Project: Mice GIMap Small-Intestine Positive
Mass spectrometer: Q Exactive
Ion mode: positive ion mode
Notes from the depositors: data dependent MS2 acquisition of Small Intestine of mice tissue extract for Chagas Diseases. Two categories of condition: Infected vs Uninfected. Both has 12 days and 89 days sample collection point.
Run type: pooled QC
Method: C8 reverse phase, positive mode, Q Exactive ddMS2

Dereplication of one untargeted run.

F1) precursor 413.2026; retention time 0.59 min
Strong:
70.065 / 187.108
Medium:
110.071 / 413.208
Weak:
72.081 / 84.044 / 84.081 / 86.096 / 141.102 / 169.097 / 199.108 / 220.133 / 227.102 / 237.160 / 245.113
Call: Likely formula C18H28N4O7 ([M+H]+, ion C18H29N4O7+). Class: Polypeptides. Confidence 0.99.
Annotated peaks: 413.208 C18H29N4O7+ precursor | 245.113 C10H17N2O5+ | 227.102 C10H15N2O4+ | 199.108 C9H15N2O3+ | 187.108 C8H15N2O3+ | 169.097 C8H13N2O2+ | 141.102 C7H13N2O+ | 110.071 C5H8N3+ | 84.081 C5H10N+ | 70.065 C4H8N+
Ranked candidates for C18H28N4O7 [M+H]+: CC(NC(=O)C1CCCN1C(=O)C(CCC(=O)O)NC(=O)C1CCCN1)C(=O)O (in silico), p=0.20 | not listed, p=0.80

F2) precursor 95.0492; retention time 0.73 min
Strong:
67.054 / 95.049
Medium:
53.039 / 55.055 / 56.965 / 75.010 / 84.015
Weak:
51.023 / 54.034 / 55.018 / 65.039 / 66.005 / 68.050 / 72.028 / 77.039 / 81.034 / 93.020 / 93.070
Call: Ion formula C6H7O+; adduct and structure open. Class: Phenols. May be an in-source fragment. Confidence 1.00.
Annotated peaks: 95.049 C6H7O+ precursor | 81.034 C5H5O+ loss of CH2 | 77.039 C6H5+ loss of H2O | 67.054 C5H7+ loss of CO | 65.039 C5H5+ loss of CH2O | 55.018 C3H3O+ loss of C3H4 | 53.039 C4H5+ loss of C2H2O | 51.023 C4H3+ loss of C2H4O

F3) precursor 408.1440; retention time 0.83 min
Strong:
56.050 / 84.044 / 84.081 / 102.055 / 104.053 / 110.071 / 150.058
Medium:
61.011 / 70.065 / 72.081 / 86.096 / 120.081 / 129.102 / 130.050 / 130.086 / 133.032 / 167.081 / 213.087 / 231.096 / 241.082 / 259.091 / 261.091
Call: Likely formula C15H25N3O8S ([M+H]+, ion C15H26N3O8S+). Confidence 0.98.
Annotated peaks: 261.091 C10H17N2O4S+ | 259.091 C14H15N2OS+ | 241.082 C10H13N2O5+ | 213.087 C9H13N2O4+ | 167.081 C8H11N2O2+ | 150.058 C5H12NO2S+ | 133.032 C5H9O2S+ | 130.086 C6H12NO2+ | 130.050 C5H8NO3+ | 129.102 C6H13N2O+ | 120.081 C8H10N+ | 110.071 C5H8N3+ | 104.053 C4H10NS+ | 102.055 C4H8NO2+ | 86.096 C5H12N+ | 84.081 C5H10N+ | 84.044 C4H6NO+ | 72.081 C4H10N+ | 70.065 C4H8N+ | 61.011 C2H5S+ | 56.050 C3H6N+
Ranked candidates for C15H25N3O8S [M+H]+: Glu-Glu-Met, CSCCC(NC(=O)C(CCC(=O)O)NC(=O)C(N)CCC(=O)O)C(=O)O, p=0.51 | not listed, p=0.49

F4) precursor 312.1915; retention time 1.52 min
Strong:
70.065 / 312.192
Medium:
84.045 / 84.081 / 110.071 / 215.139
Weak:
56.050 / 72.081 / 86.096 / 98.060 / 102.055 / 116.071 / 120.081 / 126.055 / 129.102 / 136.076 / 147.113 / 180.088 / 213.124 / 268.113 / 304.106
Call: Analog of prolylprolyllysine (NCCCCC(NC(=O)C1CCCN1C(=O)C1CCCN1)C(=O)O); mass difference -29.0265, -CH3N. Formula C15H25N3O4, [M+H]+. The formula is firmer than the structure.
Annotated peaks: 312.192 C15H26N3O4+ precursor | 215.139 C10H19N2O3+ loss of C5H7NO | 213.124 C10H17N2O3+ loss of C5H9NO | 147.113 C6H15N2O2+ | 136.076 C8H10NO+ | 129.102 C6H13N2O+ | 126.055 C6H8NO2+ | 120.081 C8H10N+ | 116.071 C5H10NO2+ | 110.071 C5H8N3+ | 98.060 C5H8NO+ | 86.096 C5H12N+ | 84.081 C5H10N+ | 84.045 C4H6NO+ | 72.081 C4H10N+ | 70.065 C4H8N+

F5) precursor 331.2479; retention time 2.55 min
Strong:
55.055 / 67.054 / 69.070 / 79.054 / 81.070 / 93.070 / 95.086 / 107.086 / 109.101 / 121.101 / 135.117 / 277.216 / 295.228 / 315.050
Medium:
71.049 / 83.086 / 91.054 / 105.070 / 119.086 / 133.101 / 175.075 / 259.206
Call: Likely formula C18H34O5 ([M+H]+, ion C18H35O5+). Confidence 0.95.
Annotated peaks: 295.228 C18H31O3+ loss of 2 H2O | 277.216 C18H29O2+ loss of 3 H2O | 259.206 C18H27O+ loss of H8O4 | 135.117 C10H15+ | 133.101 C10H13+ | 121.101 C9H13+ | 119.086 C9H11+ | 109.101 C8H13+ | 107.086 C8H11+ | 105.070 C8H9+ | 95.086 C7H11+ | 93.070 C7H9+ | 91.054 C7H7+ | 83.086 C6H11+ | 81.070 C6H9+ | 79.054 C6H7+ | 71.049 C4H7O+ | 69.070 C5H9+ | 67.054 C5H7+ | 55.055 C4H7+
Ranked candidates for C18H34O5 [M+H]+: 9-hydroxy-9-(4-hydroxy-5-pentyloxolan-2-yl)nonanoic acid, CCCCCC1OC(C(O)CCCCCCCC(=O)O)CC1O, p=0.06 | not listed, p=0.94

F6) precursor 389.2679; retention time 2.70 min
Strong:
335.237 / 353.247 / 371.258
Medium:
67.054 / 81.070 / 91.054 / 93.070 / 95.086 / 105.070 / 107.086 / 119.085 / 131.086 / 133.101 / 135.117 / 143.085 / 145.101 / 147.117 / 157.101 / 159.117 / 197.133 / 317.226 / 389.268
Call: Ion formula C24H37O4+; adduct and structure open. Class: Steroids and steroid derivatives. May be an in-source fragment. Confidence 0.99.
Annotated peaks: 389.268 C24H37O4+ precursor | 371.258 C24H35O3+ loss of H2O | 353.247 C24H33O2+ loss of 2 H2O | 335.237 C24H31O+ loss of 3 H2O | 317.226 C24H29+ loss of H8O4 | 197.133 C15H17+ | 159.117 C12H15+ | 157.101 C12H13+ | 147.117 C11H15+ | 145.101 C11H13+ | 143.085 C11H11+ | 135.117 C10H15+ | 133.101 C10H13+ | 131.086 C10H11+ | 119.085 C9H11+ | 107.086 C8H11+ | 105.070 C8H9+ | 95.086 C7H11+ | 93.070 C7H9+ | 91.054 C7H7+ | 81.070 C6H9+ | 67.054 C5H7+

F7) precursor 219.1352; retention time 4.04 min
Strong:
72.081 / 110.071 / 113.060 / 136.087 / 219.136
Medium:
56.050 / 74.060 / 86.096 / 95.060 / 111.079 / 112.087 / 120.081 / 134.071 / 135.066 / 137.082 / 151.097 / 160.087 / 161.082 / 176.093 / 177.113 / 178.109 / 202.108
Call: Ion formula C10H15N6+; adduct and structure open. Another ion of the same compound would help confirm this. Confidence 0.93.
Annotated peaks: 219.136 C10H15N6+ precursor | 202.108 C10H12N5+ loss of NH3 | 178.109 C8H12N5+ loss of C2H3N | 176.093 C8H10N5+ loss of C2H5N | 161.082 C8H9N4+ loss of C2H6N2 | 160.087 C9H10N3+ loss of CH5N3 | 151.097 C7H11N4+ loss of C3H4N2 | 137.082 C6H9N4+ loss of C4H6N2 | 136.087 C7H10N3+ loss of C3H5N3 | 135.066 C6H7N4+ loss of C4H8N2 | 134.071 C7H8N3+ loss of C3H7N3 | 112.087 C5H10N3+ | 110.071 C5H8N3+ | 95.060 C5H7N2+ | 86.096 C5H12N+ | 72.081 C4H10N+ | 56.050 C3H6N+
